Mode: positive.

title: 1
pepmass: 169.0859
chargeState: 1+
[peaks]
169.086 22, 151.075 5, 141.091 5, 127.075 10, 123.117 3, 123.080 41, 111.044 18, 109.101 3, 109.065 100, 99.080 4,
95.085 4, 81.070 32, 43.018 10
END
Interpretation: The ion is C9H13O3+. Confidence 1.00. Elutes at 388 s.
Annotated peaks: 43.018 = C2H3O+ | 81.070 = C6H9+ | 95.085 = C7H11+ | 109.065 = C7H9O+ | 111.044 = C6H7O2+ | 127.075 = C7H11O2+ | 141.091 = C8H13O2+ | 151.075 = C9H11O2+ | 169.086 = precursor

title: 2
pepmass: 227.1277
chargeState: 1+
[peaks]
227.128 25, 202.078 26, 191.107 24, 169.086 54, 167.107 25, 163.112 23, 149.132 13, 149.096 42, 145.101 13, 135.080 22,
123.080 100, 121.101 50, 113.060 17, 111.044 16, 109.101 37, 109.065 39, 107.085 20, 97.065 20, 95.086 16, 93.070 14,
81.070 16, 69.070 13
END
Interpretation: Likely formula C12H18O4 ([M+H]+, ion C12H19O4+). Confidence 0.83. Elutes at 389 s.
Annotated peaks: 69.070 = C5H9+ | 81.070 = C6H9+ | 93.070 = C7H9+ | 95.086 = C7H11+ | 97.065 = C6H9O+ | 107.085 = C8H11+ | 109.065 = C7H9O+ | 109.101 = C8H13+ | 111.044 = C6H7O2+ | 113.060 = C6H9O2+ | 135.080 = C9H11O+ | 145.101 = C11H13+ | 149.096 = C10H13O+ | 149.132 = C11H17+ | 163.112 = C11H15O+ | 167.107 = C10H15O2+ | 169.086 = C9H13O3+ | 191.107 = C12H15O2+ | 227.128 = precursor

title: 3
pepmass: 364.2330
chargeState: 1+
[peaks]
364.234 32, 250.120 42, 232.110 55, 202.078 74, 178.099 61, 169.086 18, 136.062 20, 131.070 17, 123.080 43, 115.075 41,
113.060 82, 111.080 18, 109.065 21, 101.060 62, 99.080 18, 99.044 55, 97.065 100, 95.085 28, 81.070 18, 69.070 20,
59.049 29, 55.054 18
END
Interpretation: Likely formula C17H30O7 ([M+NH4]+, ion C17H34NO7+). Confidence 0.94. Elutes at 390 s.
Annotated peaks: 55.054 = C4H7+ | 59.049 = C3H7O+ | 69.070 = C5H9+ | 81.070 = C6H9+ | 95.085 = C7H11+ | 97.065 = C6H9O+ | 99.044 = C5H7O2+ | 99.080 = C6H11O+ | 101.060 = C5H9O2+ | 109.065 = C7H9O+ | 111.080 = C7H11O+ | 113.060 = C6H9O2+ | 115.075 = C6H11O2+ | 131.070 = C6H11O3+ | 169.086 = C9H13O3+ | 178.099 = C11H14O2+• | 232.110 = C14H16O3+• | 250.120 = C14H18O4+• | 364.234 = precursor

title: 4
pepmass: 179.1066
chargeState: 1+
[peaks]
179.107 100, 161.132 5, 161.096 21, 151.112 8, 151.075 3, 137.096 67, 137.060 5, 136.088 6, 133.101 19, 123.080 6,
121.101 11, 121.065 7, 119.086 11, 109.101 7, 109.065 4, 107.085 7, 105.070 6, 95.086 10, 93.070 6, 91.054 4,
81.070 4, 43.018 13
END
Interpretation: Likely formula C11H14O2 ([M+H]+, ion C11H15O2+). Class: Organooxygen compounds. Confidence 0.82. Elutes at 390 s.
Chance of each structure for C11H14O2 [M+H]+: 3-acetyl-2,4,4-trimethylcyclohexa-2,5-dien-1-one, CC(=O)C1=C(C)C(=O)C=CC1(C)C: 0.16 | 2,6-dimethyl-6-(2-oxopropyl)cyclohexa-2,4-dien-1-one, CC(=O)CC1(C)C=CC=C(C)C1=O: 0.10 | 5-acetyl-4,6,6-trimethylcyclohexa-2,4-dien-1-one, CC(=O)C1=C(C)C=CC(=O)C1(C)C: 0.07 | other: 0.67
Annotated peaks: 43.018 = C2H3O+ | 81.070 = C6H9+ | 91.054 = C7H7+ | 93.070 = C7H9+ | 95.086 = C7H11+ | 105.070 = C8H9+ | 107.085 = C8H11+ | 109.065 = C7H9O+ | 109.101 = C8H13+ | 119.086 = C9H11+ | 121.065 = C8H9O+ | 133.101 = C10H13+ | 137.060 = C8H9O2+ | 151.075 = C9H11O2+ | 151.112 = C10H15O+ | 161.096 = C11H13O+ | 179.107 = precursor

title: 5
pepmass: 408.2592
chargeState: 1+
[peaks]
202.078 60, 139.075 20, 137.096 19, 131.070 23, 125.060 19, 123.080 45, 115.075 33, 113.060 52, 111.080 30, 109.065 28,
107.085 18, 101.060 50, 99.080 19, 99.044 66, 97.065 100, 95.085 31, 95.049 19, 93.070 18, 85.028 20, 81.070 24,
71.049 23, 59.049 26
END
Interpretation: Likely formula C19H34O8 ([M+NH4]+, ion C19H38NO8+). Confidence 0.96. Elutes at 391 s.
Annotated peaks: 59.049 = C3H7O+ | 71.049 = C4H7O+ | 81.070 = C6H9+ | 85.028 = C4H5O2+ | 93.070 = C7H9+ | 95.049 = C6H7O+ | 95.085 = C7H11+ | 97.065 = C6H9O+ | 99.044 = C5H7O2+ | 99.080 = C6H11O+ | 101.060 = C5H9O2+ | 107.085 = C8H11+ | 109.065 = C7H9O+ | 111.080 = C7H11O+ | 113.060 = C6H9O2+ | 115.075 = C6H11O2+ | 125.060 = C7H9O2+ | 131.070 = C6H11O3+ | 139.075 = C8H11O2+

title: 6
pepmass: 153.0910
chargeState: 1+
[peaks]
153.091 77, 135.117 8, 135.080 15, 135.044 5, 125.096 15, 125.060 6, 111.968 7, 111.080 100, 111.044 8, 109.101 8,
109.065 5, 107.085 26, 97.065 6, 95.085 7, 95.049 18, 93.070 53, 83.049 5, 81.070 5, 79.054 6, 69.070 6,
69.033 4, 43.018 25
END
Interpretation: The ion is C9H13O2+. Confidence 0.99. Elutes at 392 s.
Annotated peaks: 43.018 = C2H3O+ | 69.033 = C4H5O+ | 69.070 = C5H9+ | 79.054 = C6H7+ | 81.070 = C6H9+ | 83.049 = C5H7O+ | 93.070 = C7H9+ | 95.049 = C6H7O+ | 95.085 = C7H11+ | 97.065 = C6H9O+ | 107.085 = C8H11+ | 109.065 = C7H9O+ | 109.101 = C8H13+ | 111.044 = C6H7O2+ | 111.080 = C7H11O+ | 125.060 = C7H9O2+ | 135.080 = C9H11O+ | 153.091 = precursor

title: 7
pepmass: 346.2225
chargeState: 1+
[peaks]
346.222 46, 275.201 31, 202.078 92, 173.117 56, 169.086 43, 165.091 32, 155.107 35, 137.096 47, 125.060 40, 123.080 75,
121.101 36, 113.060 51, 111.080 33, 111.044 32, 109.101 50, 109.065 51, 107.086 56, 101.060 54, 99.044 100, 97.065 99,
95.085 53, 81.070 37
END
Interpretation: The ion is C17H32NO6+. This ion alone may not settle the call. Confidence 0.95. Elutes at 393 s.
Annotated peaks: 81.070 = C6H9+ | 95.085 = C7H11+ | 97.065 = C6H9O+ | 99.044 = C5H7O2+ | 101.060 = C5H9O2+ | 107.086 = C8H11+ | 109.065 = C7H9O+ | 109.101 = C8H13+ | 111.044 = C6H7O2+ | 111.080 = C7H11O+ | 113.060 = C6H9O2+ | 125.060 = C7H9O2+ | 155.107 = C9H15O2+ | 165.091 = C10H13O2+ | 169.086 = C9H13O3+ | 173.117 = C9H17O3+ | 346.222 = precursor

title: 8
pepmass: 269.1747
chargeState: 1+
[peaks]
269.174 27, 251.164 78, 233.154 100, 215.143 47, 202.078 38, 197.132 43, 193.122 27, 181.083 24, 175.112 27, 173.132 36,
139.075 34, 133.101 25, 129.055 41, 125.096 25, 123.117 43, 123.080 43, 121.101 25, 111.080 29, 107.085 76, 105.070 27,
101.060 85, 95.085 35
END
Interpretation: The ion is C15H25O4+. Confidence 1.00. Elutes at 393 s.
Annotated peaks: 95.085 = C7H11+ | 101.060 = C5H9O2+ | 105.070 = C8H9+ | 107.085 = C8H11+ | 111.080 = C7H11O+ | 129.055 = C6H9O3+ | 133.101 = C10H13+ | 139.075 = C8H11O2+ | 173.132 = C13H17+ | 175.112 = C12H15O+ | 193.122 = C12H17O2+ | 197.132 = C15H17+ | 215.143 = C15H19O+ | 233.154 = C15H21O2+ | 251.164 = C15H23O3+ | 269.174 = precursor

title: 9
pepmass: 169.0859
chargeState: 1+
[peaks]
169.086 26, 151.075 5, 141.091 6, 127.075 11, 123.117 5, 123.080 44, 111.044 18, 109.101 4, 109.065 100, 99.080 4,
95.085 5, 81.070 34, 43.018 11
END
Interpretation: The ion is C9H13O3+. Confidence 1.00. Elutes at 394 s.
Annotated peaks: 43.018 = C2H3O+ | 81.070 = C6H9+ | 95.085 = C7H11+ | 99.080 = C6H11O+ | 109.065 = C7H9O+ | 111.044 = C6H7O2+ | 127.075 = C7H11O2+ | 141.091 = C8H13O2+ | 151.075 = C9H11O2+ | 169.086 = precursor

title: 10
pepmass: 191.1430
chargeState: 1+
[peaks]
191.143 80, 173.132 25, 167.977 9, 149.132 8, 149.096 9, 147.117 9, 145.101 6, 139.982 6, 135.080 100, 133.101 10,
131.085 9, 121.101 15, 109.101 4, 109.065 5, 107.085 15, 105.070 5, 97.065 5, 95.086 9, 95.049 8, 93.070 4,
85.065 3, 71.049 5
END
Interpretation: The ion is C13H19O+. Confidence 1.00. Elutes at 394 s.
Annotated peaks: 71.049 = C4H7O+ | 93.070 = C7H9+ | 95.049 = C6H7O+ | 95.086 = C7H11+ | 97.065 = C6H9O+ | 105.070 = C8H9+ | 107.085 = C8H11+ | 109.065 = C7H9O+ | 131.085 = C10H11+ | 133.101 = C10H13+ | 135.080 = C9H11O+ | 145.101 = C11H13+ | 147.117 = C11H15+ | 149.096 = C10H13O+ | 149.132 = C11H17+ | 173.132 = C13H17+ | 191.143 = precursor

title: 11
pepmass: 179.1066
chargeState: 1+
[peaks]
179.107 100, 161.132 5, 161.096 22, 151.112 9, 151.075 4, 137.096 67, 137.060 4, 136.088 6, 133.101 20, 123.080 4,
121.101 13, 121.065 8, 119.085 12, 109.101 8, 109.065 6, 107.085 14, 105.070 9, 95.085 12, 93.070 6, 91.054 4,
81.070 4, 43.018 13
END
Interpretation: Likely formula C11H14O2 ([M+H]+, ion C11H15O2+). Class: Organooxygen compounds. Confidence 0.82. Elutes at 396 s.
Chance of each structure for C11H14O2 [M+H]+: 3-acetyl-2,4,4-trimethylcyclohexa-2,5-dien-1-one, CC(=O)C1=C(C)C(=O)C=CC1(C)C: 0.16 | 2,6-dimethyl-6-(2-oxopropyl)cyclohexa-2,4-dien-1-one, CC(=O)CC1(C)C=CC=C(C)C1=O: 0.10 | 5-acetyl-4,6,6-trimethylcyclohexa-2,4-dien-1-one, CC(=O)C1=C(C)C=CC(=O)C1(C)C: 0.07 | other: 0.67
Annotated peaks: 43.018 = C2H3O+ | 81.070 = C6H9+ | 91.054 = C7H7+ | 93.070 = C7H9+ | 95.085 = C7H11+ | 105.070 = C8H9+ | 107.085 = C8H11+ | 109.065 = C7H9O+ | 109.101 = C8H13+ | 119.085 = C9H11+ | 121.065 = C8H9O+ | 133.101 = C10H13+ | 137.060 = C8H9O2+ | 151.075 = C9H11O2+ | 151.112 = C10H15O+ | 161.096 = C11H13O+ | 179.107 = precursor

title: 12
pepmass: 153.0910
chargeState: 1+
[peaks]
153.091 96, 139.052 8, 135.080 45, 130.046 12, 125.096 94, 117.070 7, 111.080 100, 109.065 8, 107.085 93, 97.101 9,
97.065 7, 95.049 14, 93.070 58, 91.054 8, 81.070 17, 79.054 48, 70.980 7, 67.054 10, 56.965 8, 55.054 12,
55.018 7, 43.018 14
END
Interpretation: The ion is C9H13O2+. May be an in-source fragment. Confidence 1.00. Elutes at 397 s.
Annotated peaks: 43.018 = C2H3O+ | 55.018 = C3H3O+ | 55.054 = C4H7+ | 67.054 = C5H7+ | 79.054 = C6H7+ | 81.070 = C6H9+ | 91.054 = C7H7+ | 93.070 = C7H9+ | 95.049 = C6H7O+ | 97.065 = C6H9O+ | 97.101 = C7H13+ | 107.085 = C8H11+ | 109.065 = C7H9O+ | 111.080 = C7H11O+ | 117.070 = C9H9+ | 135.080 = C9H11O+ | 153.091 = precursor

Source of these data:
Source given for the study: environmental samples
Material: algae extract
Method: laboratory 19
Extract: PPL solid-phase extraction
Title: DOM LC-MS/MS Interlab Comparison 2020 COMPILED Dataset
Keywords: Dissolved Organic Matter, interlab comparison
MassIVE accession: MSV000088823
